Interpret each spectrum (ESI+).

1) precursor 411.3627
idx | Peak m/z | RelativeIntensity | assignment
1 | 81.0700 | 402 | C6H9+
2 | 95.0855 | 999 | C7H11+
3 | 107.0854 | 430 | C8H11+
4 | 109.1012 | 875 | C8H13+
5 | 119.0856 | 346 | C9H11+
6 | 121.1012 | 448 | C9H13+
7 | 133.1010 | 391 | C10H13+
8 | 149.1326 | 359 | C11H17+
9 | 175.1479 | 346 | C13H19+
10 | 411.3623 | 503 | C29H47O+ (precursor)
Annotation: Composition C29H47O+; not identified further. Likely class: Prenol lipids. Retention 663 s.

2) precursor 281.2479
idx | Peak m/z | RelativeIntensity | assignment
1 | 71.0858 | 250 | C5H11+
2 | 81.0701 | 999 | C6H9+
3 | 83.0857 | 448 | C6H11+
4 | 95.0855 | 979 | C7H11+
5 | 97.1012 | 367 | C7H13+
6 | 99.0441 | 308 | C5H7O2+
7 | 109.1012 | 596 | C8H13+
8 | 123.1169 | 365 | C9H15+
9 | 245.2265 | 241 | C18H29+
10 | 281.2477 | 460 | C18H33O2+ (precursor)
Annotation: Composition C18H33O2+; not identified further. Likely class: Fatty Acyls. Retention 681 s.

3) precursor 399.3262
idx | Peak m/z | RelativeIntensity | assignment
1 | 81.0700 | 282 | C6H9+
2 | 95.0853 | 208 | C7H11+
3 | 97.0647 | 117 | C6H9O+
4 | 107.0857 | 110 | C8H11+
5 | 109.1012 | 139 | C8H13+
6 | 133.1011 | 139 | C10H13+
7 | 161.0959 | 114 | C11H13O+
8 | 161.1325 | 176 | C12H17+
9 | 381.3159 | 214 | C27H41O+
10 | 399.3256 | 999 | C27H43O2+ (precursor)
Annotation: Likely formula C27H42O2 ([M+H]+, ion C27H43O2+). Likely class: Steroids and steroid derivatives. Retention 677 s.
Possible structures for C27H42O2 [M+H]+ (probability): CC(C)C(O)CCC(C)C1CCC2C3C=CC4=CC(=O)CCC4(C)C3CCC12C 20%; C=C(C)CCCC(C)C1CCC2C3C(O)CC4=CC(=O)CCC4(C)C3CCC12C 17%; CC(CCCC(C)(C)O)C1CCC2C3C(=O)C=C4C=CCCC4(C)C3CCC12C 7%; CC(C)=CCCC(C)C1CCC2C3CC(O)C4=CC(=O)CCC4(C)C3CCC12C (in silico) 3%; none of these 53%

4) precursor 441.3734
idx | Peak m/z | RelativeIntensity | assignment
1 | 81.0700 | 526 | C6H9+
2 | 93.0701 | 271 | C7H9+
3 | 95.0854 | 525 | C7H11+
4 | 107.0852 | 383 | C8H11+
5 | 109.1011 | 492 | C8H13+
6 | 121.1010 | 432 | C9H13+
7 | 135.1167 | 297 | C10H15+
8 | 165.0909 | 294 | C10H13O2+
9 | 423.3613 | 289 | C30H47O+
10 | 441.3747 | 999 | C30H49O2+ (precursor)
Annotation: Composition C30H49O2+; not identified further. Likely class: Prenol lipids. Retention 679 s.

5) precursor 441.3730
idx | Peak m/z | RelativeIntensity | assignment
1 | 81.0699 | 412 | C6H9+
2 | 95.0855 | 393 | C7H11+
3 | 107.0857 | 322 | C8H11+
4 | 109.1012 | 462 | C8H13+
5 | 119.0856 | 259 | C9H11+
6 | 121.1010 | 302 | C9H13+
7 | 135.1168 | 274 | C10H15+
8 | 149.0961 | 999 | C10H13O+
9 | 165.0909 | 391 | C10H13O2+
10 | 423.3632 | 258 | C30H47O+
Annotation: Likely formula C30H48O2 ([M+H]+, ion C30H49O2+). Likely class: Prenol lipids. Retention 663 s.
Possible structures for C30H48O2 [M+H]+ (probability): allobetulone, CC1(C)CCC23CCC4(C)C(CCC5C6(C)CCC(=O)C(C)(C)C6CCC54C)C2C1OC3 8%; Canophyllal, CC1C(=O)CCC2C1(C)CCC1C2(C)CCC2(C)C3CC(C)(C)CCC3(C=O)CCC12C 6%; none of these 86%

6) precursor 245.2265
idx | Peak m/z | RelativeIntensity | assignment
1 | 81.0700 | 217 | C6H9+
2 | 93.0699 | 184 | C7H9+
3 | 95.0855 | 252 | C7H11+
4 | 105.0698 | 210 | C8H9+
5 | 119.0855 | 246 | C9H11+
6 | 121.1012 | 188 | C9H13+
7 | 133.1011 | 270 | C10H13+
8 | 147.1167 | 226 | C11H15+
9 | 161.1324 | 223 | C12H17+
10 | 245.2264 | 999 | C18H29+ (precursor)
Annotation: Composition C18H29+; not identified further. Retention 639 s.

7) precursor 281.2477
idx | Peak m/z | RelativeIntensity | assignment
1 | 81.0700 | 894 | C6H9+
2 | 83.0856 | 737 | C6H11+
3 | 95.0855 | 999 | C7H11+
4 | 97.1012 | 766 | C7H13+
5 | 109.1012 | 574 | C8H13+
6 | 111.1168 | 380 | C8H15+
7 | 119.0855 | 435 | C9H11+
8 | 133.1010 | 445 | C10H13+
9 | 245.2264 | 741 | C18H29+
10 | 263.2371 | 508 | C18H31O+
Annotation: Composition C18H33O2+; not identified further. Likely class: Fatty Acyls. Retention 638 s.

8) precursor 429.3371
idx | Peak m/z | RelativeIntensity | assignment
1 | 81.0700 | 123 | C6H9+
2 | 95.0856 | 93 | C7H11+
3 | 105.0695 | 40 | C8H9+
4 | 123.1168 | 46 | C9H15+
5 | 151.0753 | 104 | C9H11O2+
6 | 165.0546 | 999 | C9H9O3+
7 | 191.1066 | 90 | C12H15O2+
8 | 205.0852 | 84 | C12H13O3+
9 | 411.3258 | 62 | C28H43O2+
10 | 429.3345 | 110 | C28H45O3+ (precursor)
Annotation: Composition C28H45O3+; not identified further. Retention 676 s.

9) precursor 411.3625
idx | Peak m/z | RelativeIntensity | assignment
1 | 81.0700 | 461 | C6H9+
2 | 95.0855 | 999 | C7H11+
3 | 107.0855 | 719 | C8H11+
4 | 109.1011 | 428 | C8H13+
5 | 121.1011 | 584 | C9H13+
6 | 149.1325 | 518 | C11H17+
7 | 163.1481 | 926 | C12H19+
8 | 189.1636 | 417 | C14H21+
9 | 203.1794 | 439 | C15H23+
10 | 411.3620 | 968 | C29H47O+ (precursor)
Annotation: Composition C29H47O+; not identified further. Likely class: Prenol lipids. Retention 631 s.

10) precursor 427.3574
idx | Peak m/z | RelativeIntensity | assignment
1 | 81.0700 | 74 | C6H9+
2 | 83.0856 | 64 | C6H11+
3 | 95.0855 | 73 | C7H11+
4 | 137.0960 | 75 | C9H13O+
5 | 149.0961 | 103 | C10H13O+
6 | 165.0909 | 999 | C10H13O2+
7 | 191.1065 | 92 | C12H15O2+
8 | 203.1064 | 159 | C13H15O2+
9 | 205.1222 | 150 | C13H17O2+
10 | 427.3565 | 109 | C29H47O2+ (precursor)
Annotation: Composition C29H47O2+; not identified further. Likely class: Prenol lipids. Retention 623 s.

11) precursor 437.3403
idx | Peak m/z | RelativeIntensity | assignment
1 | 95.0855 | 666 | C7H11+
2 | 109.1011 | 572 | C8H13+
3 | 119.0855 | 553 | C9H11+
4 | 133.1015 | 737 | C10H13+
5 | 163.1484 | 689 | C12H19+
6 | 177.1634 | 503 | C13H21+
7 | 189.1633 | 528 | C14H21+
8 | 201.1634 | 533 | C15H21+
9 | 203.1794 | 682 | C15H23+
10 | 437.3430 | 999 | C30H45O2+ (precursor)
Annotation: Composition C30H45O2+; not identified further. Likely class: Prenol lipids. Retention 689 s.

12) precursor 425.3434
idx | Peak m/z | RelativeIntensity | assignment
1 | 81.0700 | 547 | C6H9+
2 | 95.0855 | 904 | C7H11+
3 | 107.0855 | 540 | C8H11+
4 | 109.1012 | 999 | C8H13+
5 | 119.0855 | 391 | C9H11+
6 | 121.1011 | 533 | C9H13+
7 | 123.1167 | 687 | C9H15+
8 | 135.1167 | 564 | C10H15+
9 | 147.1167 | 443 | C11H15+
10 | 165.0909 | 433 | C10H13O2+
Annotation: Composition C29H45O2+; not identified further. Retention 641 s.

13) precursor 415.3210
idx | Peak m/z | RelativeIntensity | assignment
1 | 91.0542 | 43 | C7H7+
2 | 119.0854 | 999 | C9H11+
3 | 137.0596 | 286 | C8H9O2+
4 | 161.0959 | 41 | C11H13O+
5 | 163.0754 | 93 | C10H11O2+
6 | 177.0909 | 293 | C11H13O2+
7 | 191.1065 | 122 | C12H15O2+
8 | 415.3193 | 60 | C27H43O3+ (precursor)
Annotation: Composition C27H43O3+; not identified further. Likely class: Prenol lipids. Retention 668 s.

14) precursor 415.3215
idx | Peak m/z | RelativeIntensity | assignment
1 | 81.0700 | 107 | C6H9+
2 | 83.0856 | 40 | C6H11+
3 | 91.0542 | 40 | C7H7+
4 | 95.0855 | 59 | C7H11+
5 | 119.0855 | 999 | C9H11+
6 | 137.0596 | 125 | C8H9O2+
7 | 177.0910 | 48 | C11H13O2+
8 | 415.3199 | 179 | C27H43O3+ (precursor)
Annotation: Composition C27H43O3+; not identified further. Retention 652 s.

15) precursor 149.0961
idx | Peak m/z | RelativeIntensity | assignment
1 | 79.0544 | 84 | C6H7+
2 | 91.0542 | 89 | C7H7+
3 | 93.0699 | 250 | C7H9+
4 | 105.0699 | 156 | C8H9+
5 | 106.0776 | 20 | 
6 | 107.0855 | 24 | C8H11+
7 | 119.0854 | 30 | C9H11+
8 | 121.1011 | 225 | C9H13+
9 | 123.0803 | 30 | C8H11O+
10 | 149.0961 | 999 | C10H13O+ (precursor)
Annotation: Composition C10H13O+; not identified further. Retention 642 s.

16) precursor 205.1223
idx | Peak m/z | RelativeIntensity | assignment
1 | 113.9637 | 160 | 
2 | 131.9741 | 71 | 
3 | 135.0806 | 71 | C9H11O+
4 | 149.0962 | 178 | C10H13O+
5 | 159.1166 | 72 | C12H15+
6 | 175.0754 | 45 | C11H11O2+
7 | 177.1273 | 95 | C12H17O+
8 | 187.1118 | 117 | C13H15O+
9 | 190.0988 | 258 | C12H14O2+•
10 | 205.1223 | 999 | C13H17O2+ (precursor)
Annotation: Composition C13H17O2+; not identified further. May be an in-source fragment of scan 10. Retention 624 s.

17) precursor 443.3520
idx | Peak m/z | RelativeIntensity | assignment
1 | 81.0701 | 104 | C6H9+
2 | 95.0855 | 106 | C7H11+
3 | 107.0854 | 65 | C8H11+
4 | 109.1013 | 100 | C8H13+
5 | 121.1010 | 53 | C9H13+
6 | 137.0961 | 57 | C9H13O+
7 | 149.0961 | 128 | C10H13O+
8 | 165.0909 | 999 | C10H13O2+
9 | 205.1221 | 48 | C13H17O2+
10 | 425.3416 | 76 | C29H45O2+
Annotation: Composition C29H47O3+; not identified further. Likely class: Prenol lipids. Retention 613 s.

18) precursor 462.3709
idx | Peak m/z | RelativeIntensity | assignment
1 | 136.0885 | 47 | 
2 | 149.0965 | 48 | C10H13O+
3 | 164.0832 | 145 | 
4 | 165.0908 | 322 | 
5 | 166.0986 | 179 | 
6 | 178.0984 | 147 | 
7 | 203.1065 | 229 | 
8 | 205.1222 | 999 | 
9 | 426.3488 | 55 | 
10 | 444.3596 | 580 | C25H51NO3P+
Annotation: Formula only (level 4): ion C25H53NO4P+; adduct uncertain. Retention 621 s.

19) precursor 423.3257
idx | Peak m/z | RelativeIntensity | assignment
1 | 81.0700 | 335 | C6H9+
2 | 95.0855 | 160 | C7H11+
3 | 107.0854 | 208 | C8H11+
4 | 109.1010 | 230 | C8H13+
5 | 119.0857 | 124 | C9H11+
6 | 121.1012 | 172 | C9H13+
7 | 123.1168 | 135 | C9H15+
8 | 133.1015 | 120 | C10H13+
9 | 147.1165 | 126 | C11H15+
10 | 165.0911 | 999 | C10H13O2+
Annotation: Formula only (level 4): ion C29H43O2+; adduct uncertain. Retention 656 s.

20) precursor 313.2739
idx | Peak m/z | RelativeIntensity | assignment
1 | 71.0858 | 936 | C5H11+
2 | 81.0700 | 999 | C6H9+
3 | 83.0856 | 829 | C6H11+
4 | 95.0855 | 783 | C7H11+
5 | 97.1011 | 751 | C7H13+
6 | 109.1012 | 503 | C8H13+
7 | 111.1167 | 317 | C8H15+
8 | 123.1166 | 376 | C9H15+
9 | 141.1273 | 394 | C9H17O+
10 | 299.2581 | 720 | C18H35O3+
Annotation: Composition C19H37O3+; not identified further. Likely class: Fatty Acyls. Retention 682 s.

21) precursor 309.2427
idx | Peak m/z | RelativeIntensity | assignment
1 | 71.0857 | 84 | C5H11+
2 | 81.0699 | 227 | C6H9+
3 | 93.0702 | 157 | C7H9+
4 | 95.0854 | 131 | C7H11+
5 | 105.0698 | 89 | C8H9+
6 | 107.0853 | 135 | C8H11+
7 | 165.1271 | 127 | C11H17O+
8 | 268.2635 | 99 | 
9 | 291.2319 | 339 | C19H31O2+
10 | 309.2421 | 999 | C19H33O3+ (precursor)
Annotation: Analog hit: FA 18:2;O3 | [M+H-2H2O]+ | delta +16.0313 | +CH4. That gives C19H33O3+. The link is tentative. Retention 621 s.

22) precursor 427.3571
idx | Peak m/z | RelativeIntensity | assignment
1 | 81.0700 | 73 | C6H9+
2 | 83.0855 | 83 | C6H11+
3 | 95.0856 | 110 | C7H11+
4 | 109.1012 | 65 | C8H13+
5 | 137.0963 | 63 | C9H13O+
6 | 149.0969 | 97 | C10H13O+
7 | 163.1118 | 71 | C11H15O+
8 | 165.0910 | 999 | C10H13O2+
9 | 191.1065 | 75 | C12H15O2+
10 | 205.1223 | 121 | C13H17O2+
Annotation: Composition C29H47O2+; not identified further. Likely class: Prenol lipids. Retention 684 s.

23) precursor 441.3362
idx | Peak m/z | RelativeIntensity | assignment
1 | 81.0700 | 294 | C6H9+
2 | 93.0698 | 198 | C7H9+
3 | 95.0855 | 274 | C7H11+
4 | 107.0855 | 230 | C8H11+
5 | 109.1011 | 250 | C8H13+
6 | 121.1011 | 216 | C9H13+
7 | 133.1011 | 221 | C10H13+
8 | 149.0961 | 999 | C10H13O+
9 | 179.0701 | 315 | C10H11O3+
10 | 339.2203 | 231 | 
Annotation: Composition C29H45O3+; not identified further. Retention 642 s.

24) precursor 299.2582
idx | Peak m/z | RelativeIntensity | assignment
1 | 71.0858 | 912 | C5H11+
2 | 81.0700 | 999 | C6H9+
3 | 83.0856 | 605 | C6H11+
4 | 95.0855 | 695 | C7H11+
5 | 97.1012 | 599 | C7H13+
6 | 109.1012 | 434 | C8H13+
7 | 111.1169 | 320 | C8H15+
8 | 123.1166 | 317 | C9H15+
9 | 141.1273 | 465 | C9H17O+
10 | 299.2573 | 369 | C18H35O3+ (precursor)
Annotation: Composition C18H35O3+; not identified further. Likely class: Fatty Acyls. Retention 683 s.

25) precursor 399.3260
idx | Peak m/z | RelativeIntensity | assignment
1 | 81.0700 | 239 | C6H9+
2 | 84.9597 | 366 | 
3 | 93.0698 | 121 | C7H9+
4 | 95.0856 | 231 | C7H11+
5 | 133.1008 | 140 | C10H13+
6 | 161.0958 | 124 | C11H13O+
7 | 245.2264 | 193 | C18H29+
8 | 381.2346 | 116 | 
9 | 381.3146 | 445 | C27H41O+
10 | 399.3253 | 999 | C27H43O2+ (precursor)
Annotation: Composition C27H43O2+; not identified further. Retention 658 s.
Possible structures (probability): CC(CCCC(C)(C)O)C1CCC2C3CC=C4CC(=O)C=CC4(C)C3CCC12C as [M+H]+ 20%; CC(CCCC(C)(C)O)C1CCC2C3C(=O)C=C4C=CCCC4(C)C3CCC12C as [M+H]+ 11%; Calcitriol, C=C1C(=CC=C2CCCC3(C)C2CCC3C(C)CCCC(C)(C)O)CC(O)CC1O as [M+H-H2O]+ 6%; none of these 63%

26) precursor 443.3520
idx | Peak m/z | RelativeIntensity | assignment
1 | 81.0700 | 107 | C6H9+
2 | 95.0856 | 107 | C7H11+
3 | 107.0854 | 78 | C8H11+
4 | 109.1011 | 119 | C8H13+
5 | 121.1012 | 54 | C9H13+
6 | 123.1168 | 57 | C9H15+
7 | 133.1012 | 56 | C10H13+
8 | 137.0959 | 59 | C9H13O+
9 | 149.0964 | 118 | C10H13O+
10 | 165.0909 | 999 | C10H13O2+
Annotation: Composition C29H47O3+; not identified further. Likely class: Prenol lipids. Retention 630 s.

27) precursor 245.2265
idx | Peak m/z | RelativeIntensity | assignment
1 | 81.0700 | 246 | C6H9+
2 | 91.0543 | 436 | C7H7+
3 | 93.0699 | 233 | C7H9+
4 | 95.0855 | 294 | C7H11+
5 | 105.0699 | 311 | C8H9+
6 | 119.0855 | 448 | C9H11+
7 | 133.1011 | 487 | C10H13+
8 | 147.1169 | 267 | C11H15+
9 | 161.1323 | 257 | C12H17+
10 | 245.2264 | 999 | C18H29+ (precursor)
Annotation: Composition C18H29+; not identified further. Retention 684 s.

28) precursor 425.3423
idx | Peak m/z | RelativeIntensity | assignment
1 | 81.0700 | 603 | C6H9+
2 | 95.0855 | 937 | C7H11+
3 | 107.0855 | 592 | C8H11+
4 | 109.1012 | 999 | C8H13+
5 | 119.0855 | 411 | C9H11+
6 | 121.1012 | 527 | C9H13+
7 | 123.1167 | 687 | C9H15+
8 | 135.1167 | 516 | C10H15+
9 | 147.1167 | 454 | C11H15+
10 | 165.0910 | 614 | C10H13O2+
Annotation: Composition C29H45O2+; not identified further. Retention 643 s.

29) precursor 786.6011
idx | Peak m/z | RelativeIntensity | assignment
1 | 86.0964 | 240 | C5H12N+
2 | 124.9996 | 123 | C2H6O4P+
3 | 184.0732 | 999 | C5H15NO4P+
Annotation: Lipid: PC 36:2 (C44H84NO8P, [M+H]+). Retention 648 s.

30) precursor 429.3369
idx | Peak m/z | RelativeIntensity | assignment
1 | 81.0700 | 154 | C6H9+
2 | 95.0856 | 271 | C7H11+
3 | 97.0648 | 153 | C6H9O+
4 | 107.0855 | 137 | C8H11+
5 | 109.1014 | 196 | C8H13+
6 | 151.0754 | 854 | C9H11O2+
7 | 165.0906 | 214 | C10H13O2+
8 | 191.1067 | 454 | C12H15O2+
9 | 279.2683 | 999 | C19H35O+
10 | 429.3356 | 171 | C28H45O3+ (precursor)
Annotation: Composition C28H45O3+; not identified further. Retention 638 s.

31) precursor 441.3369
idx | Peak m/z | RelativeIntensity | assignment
1 | 81.0700 | 369 | C6H9+
2 | 93.0698 | 265 | C7H9+
3 | 95.0855 | 440 | C7H11+
4 | 107.0856 | 393 | C8H11+
5 | 109.1011 | 363 | C8H13+
6 | 119.0855 | 218 | C9H11+
7 | 121.1010 | 419 | C9H13+
8 | 135.1166 | 285 | C10H15+
9 | 149.0960 | 999 | C10H13O+
10 | 165.0910 | 334 | C10H13O2+
Annotation: Composition C29H45O3+; not identified further. Retention 663 s.

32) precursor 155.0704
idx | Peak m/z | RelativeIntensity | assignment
1 | 71.0494 | 81 | C4H7O+
2 | 72.9374 | 392 | 
3 | 81.0337 | 54 | C5H5O+
4 | 90.9478 | 144 | 
5 | 95.0492 | 999 | C6H7O+
6 | 97.0649 | 87 | C6H9O+
7 | 113.9637 | 428 | 
8 | 127.0752 | 186 | C7H11O2+
9 | 131.9742 | 216 | 
10 | 155.0703 | 273 | C8H11O3+ (precursor)
Annotation: Composition C8H11O3+; not identified further. Retention 626 s.

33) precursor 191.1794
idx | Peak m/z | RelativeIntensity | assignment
1 | 83.0857 | 87 | C6H11+
2 | 93.0699 | 237 | C7H9+
3 | 95.0855 | 491 | C7H11+
4 | 105.9630 | 137 | 
5 | 107.0855 | 312 | C8H11+
6 | 109.1012 | 236 | C8H13+
7 | 121.1011 | 558 | C9H13+
8 | 135.1167 | 400 | C10H15+
9 | 149.1325 | 104 | C11H17+
10 | 191.1793 | 999 | C14H23+ (precursor)
Annotation: Composition C14H23+; not identified further. Retention 631 s.

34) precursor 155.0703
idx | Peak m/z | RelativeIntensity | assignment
1 | 71.0494 | 101 | C4H7O+
2 | 72.9374 | 346 | 
3 | 90.9477 | 134 | 
4 | 95.0491 | 999 | C6H7O+
5 | 97.0648 | 110 | C6H9O+
6 | 113.9637 | 356 | 
7 | 125.0596 | 57 | C7H9O2+
8 | 127.0752 | 194 | C7H11O2+
9 | 131.9742 | 202 | 
10 | 155.0702 | 302 | C8H11O3+ (precursor)
Annotation: Composition C8H11O3+; not identified further. Retention 612 s.

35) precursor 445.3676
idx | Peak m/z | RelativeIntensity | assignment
1 | 81.0700 | 82 | C6H9+
2 | 83.0856 | 98 | C6H11+
3 | 95.0855 | 74 | C7H11+
4 | 149.0958 | 101 | C10H13O+
5 | 163.1114 | 75 | C11H15O+
6 | 165.0910 | 999 | C10H13O2+
7 | 191.1062 | 70 | C12H15O2+
8 | 203.1066 | 81 | C13H15O2+
9 | 205.1221 | 127 | C13H17O2+
10 | 427.3568 | 128 | C29H47O2+
Annotation: Composition C29H49O3+; not identified further. Likely class: Prenol lipids. Retention 686 s.

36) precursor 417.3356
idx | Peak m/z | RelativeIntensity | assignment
1 | 105.0699 | 91 | C8H9+
2 | 107.0855 | 82 | C8H11+
3 | 119.0853 | 97 | C9H11+
4 | 135.1165 | 71 | C10H15+
5 | 147.1168 | 153 | C11H15+
6 | 159.1167 | 81 | C12H15+
7 | 161.1325 | 715 | C12H17+
8 | 255.2105 | 375 | C19H27+
9 | 273.2212 | 999 | C19H29O+
10 | 417.3373 | 189 | C27H45O3+ (precursor)
Annotation: C27H44O3, seen as [M+H]+. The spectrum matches Tigogenin, CC1CCC2(OC1)OC1CC3C4CCC5CC(O)CCC5(C)C4CCC3(C)C1C2C (MSI level 2). Compound class: Lipids and lipid-like molecules > Prenol lipids. Retention 692 s.

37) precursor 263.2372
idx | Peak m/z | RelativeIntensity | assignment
1 | 81.0701 | 386 | C6H9+
2 | 83.0857 | 192 | C6H11+
3 | 93.0698 | 148 | C7H9+
4 | 95.0855 | 409 | C7H11+
5 | 109.1013 | 241 | C8H13+
6 | 121.1012 | 140 | C9H13+
7 | 133.1012 | 133 | C10H13+
8 | 135.1165 | 122 | C10H15+
9 | 245.2262 | 243 | C18H29+
10 | 263.2368 | 999 | C18H31O+ (precursor)
Annotation: Composition C18H31O+; not identified further. Likely class: Fatty Acyls. Retention 679 s.

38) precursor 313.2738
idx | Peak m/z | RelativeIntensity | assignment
1 | 71.0858 | 314 | C5H11+
2 | 81.0700 | 165 | C6H9+
3 | 83.0857 | 121 | C6H11+
4 | 85.1012 | 215 | C6H13+
5 | 95.0854 | 226 | C7H11+
6 | 97.1012 | 94 | C7H13+
7 | 109.1012 | 118 | C8H13+
8 | 123.1163 | 43 | C9H15+
9 | 257.2473 | 63 | C16H33O2+
10 | 313.2736 | 999 | C19H37O3+ (precursor)
Annotation: Composition C19H37O3+; not identified further. Likely class: Glycerolipids. Retention 617 s.

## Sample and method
Listed for the study as a whole: Homo sapiens, Solanum lycopersicum
Instrument: Q Exactive
Group: mixture percent fecal 1_fecal 2_tomato_serum: 0_75_0_25
Material: mixture of extracts
Extract: 70/30 methanol/water, SPE
Method: C18-polar chromatography, positive mode, Q Exactive
Project: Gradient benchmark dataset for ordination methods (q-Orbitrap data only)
